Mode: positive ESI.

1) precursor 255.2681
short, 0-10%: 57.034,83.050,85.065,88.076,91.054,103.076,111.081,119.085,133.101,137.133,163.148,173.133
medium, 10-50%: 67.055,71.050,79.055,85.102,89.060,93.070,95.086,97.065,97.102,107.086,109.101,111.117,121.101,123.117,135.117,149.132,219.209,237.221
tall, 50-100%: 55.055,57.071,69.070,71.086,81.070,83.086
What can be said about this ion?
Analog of FA 18:1; mass difference -27.9949, -CO. 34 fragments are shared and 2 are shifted. So [M+H]+ of C17H34O. Treat the relationship as a lead only. Eluted at 12 s.
Peaks: 137.133: C10H17+; 123.117: C9H15+; 111.117: C8H15+; 109.101: C8H13+; 97.102: C7H13+; 95.086: C7H11+; 85.102: C6H13+; 85.065: C5H9O+; 83.086: C6H11+; 81.070: C6H9+; 71.086: C5H11+; 71.050: C4H7O+; 69.070: C5H9+; 67.055: C5H7+; 57.071: C4H9+; 57.034: C3H5O+; 55.055: C4H7+

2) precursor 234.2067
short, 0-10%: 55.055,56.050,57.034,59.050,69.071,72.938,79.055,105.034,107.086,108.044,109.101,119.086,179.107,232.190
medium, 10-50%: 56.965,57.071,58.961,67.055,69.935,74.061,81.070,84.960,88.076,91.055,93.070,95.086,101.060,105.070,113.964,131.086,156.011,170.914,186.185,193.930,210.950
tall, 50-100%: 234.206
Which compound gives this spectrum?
The ion is C12H28NO3+. Another ion of the same compound would help confirm this. Confidence 0.90. Eluted at 143 s.
Peaks: 234.206: C12H28NO3+ (precursor); 186.185: C11H24NO+; 119.086: C9H11+; 109.101: C8H13+; 107.086: C8H11+; 105.070: C8H9+; 101.060: C5H9O2+; 95.086: C7H11+; 93.070: C7H9+; 91.055: C7H7+; 88.076: C4H10NO+; 81.070: C6H9+; 79.055: C6H7+; 74.061: C3H8NO+; 69.071: C5H9+; 67.055: C5H7+; 59.050: C3H7O+; 57.071: C4H9+; 57.034: C3H5O+; 56.050: C3H6N+; 55.055: C4H7+

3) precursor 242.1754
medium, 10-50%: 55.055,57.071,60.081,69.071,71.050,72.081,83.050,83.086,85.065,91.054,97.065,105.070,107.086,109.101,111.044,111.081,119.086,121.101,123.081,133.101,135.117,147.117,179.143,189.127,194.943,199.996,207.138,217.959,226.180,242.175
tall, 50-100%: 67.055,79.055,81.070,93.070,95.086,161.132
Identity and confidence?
The ion is C13H24NO3+. Confidence 1.00. Eluted at 146 s.
Peaks: 242.175: C13H24NO3+ (precursor); 207.138: C13H19O2+; 189.127: C13H17O+; 179.143: C12H19O+; 161.132: C12H17+; 147.117: C11H15+; 135.117: C10H15+; 133.101: C10H13+; 123.081: C8H11O+; 121.101: C9H13+; 119.086: C9H11+; 111.081: C7H11O+; 111.044: C6H7O2+; 109.101: C8H13+; 107.086: C8H11+; 105.070: C8H9+; 97.065: C6H9O+; 95.086: C7H11+; 93.070: C7H9+; 91.054: C7H7+; 85.065: C5H9O+; 83.086: C6H11+; 83.050: C5H7O+; 81.070: C6H9+; 79.055: C6H7+; 71.050: C4H7O+; 69.071: C5H9+; 67.055: C5H7+; 57.071: C4H9+; 55.055: C4H7+

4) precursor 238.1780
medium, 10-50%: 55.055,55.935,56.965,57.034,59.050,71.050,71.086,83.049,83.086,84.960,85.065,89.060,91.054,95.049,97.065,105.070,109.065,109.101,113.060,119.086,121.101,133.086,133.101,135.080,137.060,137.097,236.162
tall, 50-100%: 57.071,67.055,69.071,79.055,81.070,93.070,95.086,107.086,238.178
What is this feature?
The ion is C12H25NNaO2+. Another ion of the same compound would help confirm this. Confidence 0.97. Eluted at 149 s.
Peaks: 238.178: C12H25NNaO2+ (precursor); 137.097: C9H13O+; 133.101: C10H13+; 121.101: C9H13+; 119.086: C9H11+; 113.060: C6H9O2+; 109.101: C8H13+; 109.065: C7H9O+; 107.086: C8H11+; 105.070: C8H9+; 97.065: C6H9O+; 95.086: C7H11+; 95.049: C6H7O+; 93.070: C7H9+; 91.054: C7H7+; 85.065: C5H9O+; 83.086: C6H11+; 83.049: C5H7O+; 81.070: C6H9+; 79.055: C6H7+; 71.086: C5H11+; 71.050: C4H7O+; 69.071: C5H9+; 67.055: C5H7+; 59.050: C3H7O+; 57.071: C4H9+; 57.034: C3H5O+; 55.055: C4H7+

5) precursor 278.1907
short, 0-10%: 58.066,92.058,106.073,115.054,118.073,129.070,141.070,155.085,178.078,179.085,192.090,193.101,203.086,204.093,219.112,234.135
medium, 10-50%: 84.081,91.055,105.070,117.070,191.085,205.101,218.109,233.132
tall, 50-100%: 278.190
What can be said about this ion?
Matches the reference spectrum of Amitriptyline. Formula C20H23N, ion [M+H]+, structure CN(C)CCC=C1c2ccccc2CCc2ccccc21. Eluted at 150 s.
Peaks: 278.190: C20H24N+ (precursor); 233.132: C18H17+; 218.109: C17H14+•; 205.101: C16H13+ from *C=C1c2ccccc2CCc2ccccc21; 204.093: C16H12+•; 193.101: C15H13+; 191.085: C15H11+; 179.085: C14H11+; 178.078: C14H10+•; 155.085: C12H11+; 141.070: C11H9+; 129.070: C10H9+; 117.070: C9H9+; 115.054: C9H7+; 105.070: C8H9+; 91.055: C7H7+ benzyl/tropylium; 84.081: C5H10N+; 58.066: C3H8N+ dimethyliminium

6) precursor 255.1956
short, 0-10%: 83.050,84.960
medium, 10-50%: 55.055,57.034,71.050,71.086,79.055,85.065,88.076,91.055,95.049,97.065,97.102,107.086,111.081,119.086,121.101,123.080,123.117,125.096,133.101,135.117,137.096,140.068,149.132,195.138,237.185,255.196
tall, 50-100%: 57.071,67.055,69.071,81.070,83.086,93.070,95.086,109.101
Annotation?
The ion is C15H27O3+. Confidence 0.99. Eluted at 155 s.
Peaks: 255.196: C15H27O3+ (precursor); 237.185: C15H25O2+; 195.138: C12H19O2+; 149.132: C11H17+; 137.096: C9H13O+; 135.117: C10H15+; 133.101: C10H13+; 125.096: C8H13O+; 123.117: C9H15+; 123.080: C8H11O+; 121.101: C9H13+; 119.086: C9H11+; 111.081: C7H11O+; 109.101: C8H13+; 107.086: C8H11+; 97.102: C7H13+; 97.065: C6H9O+; 95.086: C7H11+; 95.049: C6H7O+; 93.070: C7H9+; 91.055: C7H7+; 85.065: C5H9O+; 83.086: C6H11+; 83.050: C5H7O+; 81.070: C6H9+; 79.055: C6H7+; 71.086: C5H11+; 71.050: C4H7O+; 69.071: C5H9+; 67.055: C5H7+; 57.071: C4H9+; 57.034: C3H5O+; 55.055: C4H7+

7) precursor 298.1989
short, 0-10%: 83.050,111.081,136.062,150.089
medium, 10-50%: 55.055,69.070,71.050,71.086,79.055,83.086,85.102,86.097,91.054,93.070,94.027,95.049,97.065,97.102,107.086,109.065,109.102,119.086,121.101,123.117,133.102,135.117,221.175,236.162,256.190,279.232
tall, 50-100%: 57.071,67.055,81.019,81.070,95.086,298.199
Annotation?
The ion is C14H29NNaO4+. Another ion of the same compound would help confirm this. Confidence 0.92. Eluted at 159 s.
Peaks: 298.199: C14H29NNaO4+ (precursor); 256.190: C12H27NNaO3+; 221.175: C11H25O4+; 150.089: C7H13NNaO+; 135.117: C10H15+; 133.102: C10H13+; 123.117: C9H15+; 121.101: C9H13+; 119.086: C9H11+; 111.081: C7H11O+; 109.102: C8H13+; 109.065: C7H9O+; 107.086: C8H11+; 97.102: C7H13+; 97.065: C6H9O+; 95.086: C7H11+; 95.049: C6H7O+; 94.027: C3H5NNaO+; 93.070: C7H9+; 91.054: C7H7+; 86.097: C5H12N+; 85.102: C6H13+; 83.086: C6H11+; 83.050: C5H7O+; 81.070: C6H9+; 81.019: CH5O4+; 79.055: C6H7+; 71.086: C5H11+; 71.050: C4H7O+; 69.070: C5H9+; 67.055: C5H7+; 57.071: C4H9+; 55.055: C4H7+

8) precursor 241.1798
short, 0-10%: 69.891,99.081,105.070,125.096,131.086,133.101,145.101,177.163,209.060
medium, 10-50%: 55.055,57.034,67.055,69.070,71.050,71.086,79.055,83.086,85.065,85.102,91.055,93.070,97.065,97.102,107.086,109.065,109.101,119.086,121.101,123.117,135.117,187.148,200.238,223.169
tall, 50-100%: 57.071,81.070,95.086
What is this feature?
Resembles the [M+H-H2O]+ spectrum of 8-hydroxy-8-(3-octyloxiran-2-yl)octanoic acid (CCCCCCCCC1OC1C(O)CCCCCCC(=O)O, m/z 297.2424); the precursor differs by -C4H8. (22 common, 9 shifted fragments) Ion formula C14H25O3+. Treat the relationship as a lead only. Eluted at 162 s.
Peaks: 223.169: C14H23O2+; 187.148: C14H19+; 135.117: C10H15+; 131.086: C10H11+; 125.096: C8H13O+; 123.117: C9H15+; 121.101: C9H13+; 119.086: C9H11+; 109.101: C8H13+; 109.065: C7H9O+; 107.086: C8H11+; 105.070: C8H9+; 99.081: C6H11O+; 97.102: C7H13+; 97.065: C6H9O+; 95.086: C7H11+; 93.070: C7H9+; 91.055: C7H7+; 85.102: C6H13+; 85.065: C5H9O+; 83.086: C6H11+; 81.070: C6H9+; 79.055: C6H7+; 71.086: C5H11+; 69.070: C5H9+; 67.055: C5H7+; 57.071: C4H9+; 55.055: C4H7+

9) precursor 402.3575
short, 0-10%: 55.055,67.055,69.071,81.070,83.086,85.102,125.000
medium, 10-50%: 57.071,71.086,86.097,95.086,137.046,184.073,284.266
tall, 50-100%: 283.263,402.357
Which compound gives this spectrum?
The ion is C23H48NO4+. Confidence 0.99. Eluted at 173 s.
Ranked candidates for C23H48NO4 [M]+: 0.37 2-hexadecanoyloxyethyl-bis(2-hydroxyethyl)-methylazanium, CCCCCCCCCCCCCCCC(=O)OCC[N+](C)(CCO)CCO; 0.63 something else
Peaks: 402.357: C23H48NO4+ (precursor); 283.263: C18H35O2+; 95.086: C7H11+; 86.097: C5H12N+; 85.102: C6H13+; 83.086: C6H11+; 81.070: C6H9+; 71.086: C5H11+; 69.071: C5H9+; 67.055: C5H7+; 57.071: C4H9+; 55.055: C4H7+

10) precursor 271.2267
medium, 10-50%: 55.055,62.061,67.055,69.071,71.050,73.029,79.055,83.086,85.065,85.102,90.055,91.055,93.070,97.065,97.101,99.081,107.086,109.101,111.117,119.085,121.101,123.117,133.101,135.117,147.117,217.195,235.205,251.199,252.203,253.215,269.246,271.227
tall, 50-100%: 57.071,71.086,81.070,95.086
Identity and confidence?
The ion is C16H31O3+. Confidence 0.99. Eluted at 175 s.
Peaks: 271.227: C16H31O3+ (precursor); 235.205: C16H27O+; 217.195: C16H25+; 147.117: C11H15+; 135.117: C10H15+; 133.101: C10H13+; 123.117: C9H15+; 121.101: C9H13+; 119.085: C9H11+; 111.117: C8H15+; 109.101: C8H13+; 107.086: C8H11+; 99.081: C6H11O+; 97.101: C7H13+; 97.065: C6H9O+; 95.086: C7H11+; 93.070: C7H9+; 91.055: C7H7+; 85.102: C6H13+; 85.065: C5H9O+; 83.086: C6H11+; 81.070: C6H9+; 79.055: C6H7+; 73.029: C3H5O2+; 71.086: C5H11+; 71.050: C4H7O+; 69.071: C5H9+; 67.055: C5H7+; 57.071: C4H9+; 55.055: C4H7+

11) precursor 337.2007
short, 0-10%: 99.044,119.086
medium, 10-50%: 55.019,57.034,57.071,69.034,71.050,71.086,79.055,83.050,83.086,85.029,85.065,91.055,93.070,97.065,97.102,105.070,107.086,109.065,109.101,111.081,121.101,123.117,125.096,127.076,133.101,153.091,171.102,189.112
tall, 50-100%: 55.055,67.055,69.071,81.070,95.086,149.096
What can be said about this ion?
Ion C19H29O5+, likely [M+H]+ of C19H28O5; structure open. Confidence 0.91. Eluted at 186 s.
Peaks: 171.102: C9H15O3+; 153.091: C9H13O2+; 149.096: C10H13O+; 133.101: C10H13+; 127.076: C7H11O2+; 125.096: C8H13O+; 123.117: C9H15+; 121.101: C9H13+; 119.086: C9H11+; 111.081: C7H11O+; 109.101: C8H13+; 109.065: C7H9O+; 107.086: C8H11+; 105.070: C8H9+; 99.044: C5H7O2+; 97.102: C7H13+; 97.065: C6H9O+; 95.086: C7H11+; 93.070: C7H9+; 91.055: C7H7+; 85.065: C5H9O+; 85.029: C4H5O2+; 83.086: C6H11+; 83.050: C5H7O+; 81.070: C6H9+; 79.055: C6H7+; 71.086: C5H11+; 71.050: C4H7O+; 69.071: C5H9+; 69.034: C4H5O+; 67.055: C5H7+; 57.071: C4H9+; 57.034: C3H5O+; 55.055: C4H7+; 55.019: C3H3O+

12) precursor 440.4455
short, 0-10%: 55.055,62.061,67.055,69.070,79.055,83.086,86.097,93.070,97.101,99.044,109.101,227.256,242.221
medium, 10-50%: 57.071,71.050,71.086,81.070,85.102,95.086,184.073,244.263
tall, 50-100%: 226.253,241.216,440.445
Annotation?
Ion C28H58NO2+, likely [M+H]+ of C28H57NO2; structure open. Confidence 0.95. Eluted at 197 s.
Peaks: 440.445: C28H58NO2+ (precursor); 244.263: C15H34NO+; 241.216: C15H29O2+; 226.253: C15H32N+; 109.101: C8H13+; 99.044: C5H7O2+; 97.101: C7H13+; 95.086: C7H11+; 93.070: C7H9+; 86.097: C5H12N+; 85.102: C6H13+; 83.086: C6H11+; 81.070: C6H9+; 79.055: C6H7+; 71.086: C5H11+; 71.050: C4H7O+; 69.070: C5H9+; 67.055: C5H7+; 62.061: C2H8NO+; 57.071: C4H9+; 55.055: C4H7+

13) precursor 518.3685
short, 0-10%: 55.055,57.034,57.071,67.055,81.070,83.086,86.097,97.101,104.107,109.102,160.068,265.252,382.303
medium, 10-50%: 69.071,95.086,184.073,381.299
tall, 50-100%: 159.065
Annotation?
Ion C27H52NO8+, likely [M+NH4]+ of C27H48O8; structure open. Confidence 0.95. Eluted at 198 s.
Ranked candidates for C27H48O8 [M+NH4]+: 0.45 2,3-diacetyloxypropyl 12-acetyloxyoctadecanoate, CCCCCCC(CCCCCCCCCCC(=O)OCC(COC(C)=O)OC(C)=O)OC(C)=O; 0.07 1,3-diacetyloxypropan-2-yl 12-acetyloxyoctadecanoate, CCCCCCC(CCCCCCCCCCC(=O)OC(COC(C)=O)COC(C)=O)OC(C)=O; 0.06 CCCCCCCC(CCCCCCCCCC(=O)OCC(COC(C)=O)OC(C)=O)OC(C)=O; 0.04 2,3-diacetyloxypropyl 9-acetyloxyoctadecanoate, CCCCCCCCCC(CCCCCCCC(=O)OCC(COC(C)=O)OC(C)=O)OC(C)=O; 0.03 1,3-diacetyloxypropan-2-yl 10-acetyloxyoctadecanoate, CCCCCCCCC(CCCCCCCCC(=O)OC(COC(C)=O)COC(C)=O)OC(C)=O; 0.35 something else
Peaks: 381.299: C23H41O4+; 265.252: C18H33O+; 184.073: C9H12O4+•; 159.065: C7H11O4+; 109.102: C8H13+; 97.101: C7H13+; 95.086: C7H11+; 83.086: C6H11+; 81.070: C6H9+; 69.071: C5H9+; 67.055: C5H7+; 57.071: C4H9+; 57.034: C3H5O+; 55.055: C4H7+

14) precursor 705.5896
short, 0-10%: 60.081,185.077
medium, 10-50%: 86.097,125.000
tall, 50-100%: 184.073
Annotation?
SM 34:0;O2, C39H81N2O6P, [M+H]+; sphingomyelin by its class-specific fragments. Eluted at 232 s.
Peaks: 184.073: C5H15NO4P+; 125.000: C2H6O4P+; 86.097: C5H12N+; 60.081: C3H10N+

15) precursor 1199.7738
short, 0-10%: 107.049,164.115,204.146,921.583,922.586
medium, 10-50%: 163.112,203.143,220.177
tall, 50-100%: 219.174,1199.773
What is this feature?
[M+Na]+ of C73H108O12: Antioxidant 1010, CC(C)(C)c1cc(CCC(=O)OCC(COC(=O)CCc2cc(C(C)(C)C)c(O)c(C(C)(C)C)c2)(COC(=O)CCc2cc(C(C)(C)C)c(O)c(C(C)(C)C)c2)COC(=O)CCc2cc(C(C)(C)C)c(O)c(C(C)(C)C)c2)cc(C(C)(C)C)c1O. Confidence 0.90. Eluted at 252 s.
Ranked candidates for C73H108O12 [M+Na]+: 0.90 Antioxidant 1010, CC(C)(C)c1cc(CCC(=O)OCC(COC(=O)CCc2cc(C(C)(C)C)c(O)c(C(C)(C)C)c2)(COC(=O)CCc2cc(C(C)(C)C)c(O)c(C(C)(C)C)c2)COC(=O)CCc2cc(C(C)(C)C)c(O)c(C(C)(C)C)c2)cc(C(C)(C)C)c1O; 0.10 something else
Peaks: 1199.773: C73H108NaO12+ (precursor); 219.174: C15H23O+ from *Cc1cc(C(C)(C)C)c(O)c(C(C)(C)C)c1; 203.143: C14H19O+; 163.112: C11H15O+; 107.049: C7H7O+ hydroxybenzyl

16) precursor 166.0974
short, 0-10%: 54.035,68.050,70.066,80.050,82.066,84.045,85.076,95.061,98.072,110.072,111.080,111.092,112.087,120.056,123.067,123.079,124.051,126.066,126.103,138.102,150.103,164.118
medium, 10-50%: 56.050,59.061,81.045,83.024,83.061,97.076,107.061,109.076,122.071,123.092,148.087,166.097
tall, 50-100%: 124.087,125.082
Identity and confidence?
The ion is C8H12N3O+. Confidence 0.99. Eluted at 276 s.
Peaks: 166.097: C8H12N3O+ (precursor); 148.087: C8H10N3+; 138.102: C7H12N3+; 126.066: C5H8N3O+; 124.087: C6H10N3+; 124.051: C5H6N3O+; 123.092: C7H11N2+; 122.071: C6H8N3+; 120.056: C6H6N3+; 112.087: C5H10N3+; 111.092: C6H11N2+; 110.072: C5H8N3+; 109.076: C6H9N2+; 107.061: C6H7N2+; 98.072: C4H8N3+; 97.076: C5H9N2+; 95.061: C5H7N2+; 85.076: C4H9N2+; 84.045: C4H6NO+; 83.061: C4H7N2+; 83.024: C3H3N2O+; 82.066: C5H8N+; 81.045: C4H5N2+; 80.050: C5H6N+; 70.066: C4H8N+; 68.050: C4H6N+; 59.061: C2H7N2+; 56.050: C3H6N+; 54.035: C3H4N+

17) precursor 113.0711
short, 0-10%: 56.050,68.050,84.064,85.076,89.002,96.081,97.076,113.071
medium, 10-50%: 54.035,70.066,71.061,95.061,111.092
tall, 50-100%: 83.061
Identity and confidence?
The ion is C5H9N2O+. Confidence 0.99. Eluted at 278 s.
Peaks: 113.071: C5H9N2O+ (precursor); 95.061: C5H7N2+; 85.076: C4H9N2+; 83.061: C4H7N2+; 71.061: C3H7N2+; 70.066: C4H8N+; 68.050: C4H6N+; 56.050: C3H6N+; 54.035: C3H4N+

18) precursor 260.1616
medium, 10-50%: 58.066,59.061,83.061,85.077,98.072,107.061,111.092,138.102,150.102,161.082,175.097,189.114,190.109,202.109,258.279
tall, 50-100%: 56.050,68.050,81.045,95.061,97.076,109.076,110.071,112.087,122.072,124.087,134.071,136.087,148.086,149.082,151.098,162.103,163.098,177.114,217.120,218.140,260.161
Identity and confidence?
The ion is C12H18N7+. Another ion of the same compound would help confirm this. Confidence 0.95. Eluted at 289 s.
Peaks: 260.161: C12H18N7+ (precursor); 218.140: C11H16N5+; 217.120: C10H13N6+; 202.109: C10H12N5+; 190.109: C9H12N5+; 189.114: C10H13N4+; 175.097: C9H11N4+; 163.098: C8H11N4+; 162.103: C9H12N3+; 161.082: C8H9N4+; 151.098: C7H11N4+; 150.102: C8H12N3+; 149.082: C7H9N4+; 138.102: C7H12N3+; 136.087: C7H10N3+; 134.071: C7H8N3+; 124.087: C6H10N3+; 122.072: C6H8N3+; 112.087: C5H10N3+; 111.092: C6H11N2+; 110.071: C5H8N3+; 109.076: C6H9N2+; 107.061: C6H7N2+; 98.072: C4H8N3+; 97.076: C5H9N2+; 95.061: C5H7N2+; 85.077: C4H9N2+; 83.061: C4H7N2+; 81.045: C4H5N2+; 68.050: C4H6N+; 59.061: C2H7N2+; 58.066: C3H8N+; 56.050: C3H6N+

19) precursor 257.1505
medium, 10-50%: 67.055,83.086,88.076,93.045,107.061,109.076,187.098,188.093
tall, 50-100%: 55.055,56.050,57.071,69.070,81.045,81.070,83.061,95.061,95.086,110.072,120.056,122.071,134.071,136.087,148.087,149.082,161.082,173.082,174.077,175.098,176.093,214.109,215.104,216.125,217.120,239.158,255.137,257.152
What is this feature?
The ion is C13H17N6+. Another ion of the same compound would help confirm this. Confidence 0.93. Eluted at 316 s.
Peaks: 257.152: C13H17N6+ (precursor); 217.120: C10H13N6+; 216.125: C11H14N5+; 215.104: C10H11N6+; 214.109: C11H12N5+; 188.093: C9H10N5+; 187.098: C10H11N4+; 176.093: C8H10N5+; 175.098: C9H11N4+; 174.077: C8H8N5+; 173.082: C9H9N4+; 161.082: C8H9N4+; 149.082: C7H9N4+; 148.087: C8H10N3+; 136.087: C7H10N3+; 134.071: C7H8N3+; 122.071: C6H8N3+; 120.056: C6H6N3+; 110.072: C5H8N3+; 109.076: C6H9N2+; 107.061: C6H7N2+; 95.086: C7H11+; 95.061: C5H7N2+; 93.045: C5H5N2+; 83.086: C6H11+; 83.061: C4H7N2+; 81.070: C6H9+; 81.045: C4H5N2+; 69.070: C5H9+; 67.055: C5H7+; 57.071: C4H9+; 56.050: C3H6N+; 55.055: C4H7+

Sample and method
MS platform: Q Exactive
Run type: blank
Method: C8 column, positive mode, Q Exactive
Title: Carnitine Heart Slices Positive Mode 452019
